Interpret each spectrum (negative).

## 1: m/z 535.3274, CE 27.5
• 99.0088; 20 (C4H3O3-)
• 181.1234; 22 (C11H17O2-)
• 199.1337; 11 (C11H19O3-)
• 207.1025; 40 (C12H15O3-)
• 225.1131; 56 (C12H17O4-)
• 243.1235; 100 (C12H19O5-)
• 291.1969; 12 (C18H27O3-)
• 309.2070; 50 (C18H29O4-)
• 517.3165; 9 (C30H45O7- (H2O lost))
• 535.3271; 27 (C30H47O8- (precursor))
ID: Ion formula C30H47O8-; adduct and structure open.

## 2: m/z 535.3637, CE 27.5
• 59.0138; 100 (C2H3O2-)
• 61.9883; 2
• 78.9590; 2
• 85.0296; 2
• 152.9962; 2
• 161.0246; 1
• 191.0561; 13 (C7H11O6-)
• 209.1190; 1
• 291.1964; 2
• 475.3445; 2
ID: Ion formula probably C31H51O7-.

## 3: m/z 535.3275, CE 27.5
• 69.0345; 23 (C4H5O-)
• 125.0975; 10 (C8H13O-)
• 151.1128; 17 (C10H15O-)
• 161.0972; 34 (C11H13O-)
• 179.1077; 90 (C11H15O2-)
• 197.1182; 81 (C11H17O3-)
• 241.1080; 75 (C12H17O5-)
• 293.2122; 13 (C18H29O3-)
• 311.2228; 68 (C18H31O4-)
• 535.3276; 100 (C30H47O8- (precursor))
ID: Ion C30H47O8-, likely [M-H]- of C30H48O8; structure open.

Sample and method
Source given for the study: Nyssa sinensis
Instrument: Q Exactive
Dataset: Reference metabolome of Nyssa sinensis, several tissues, redundant spectra removed
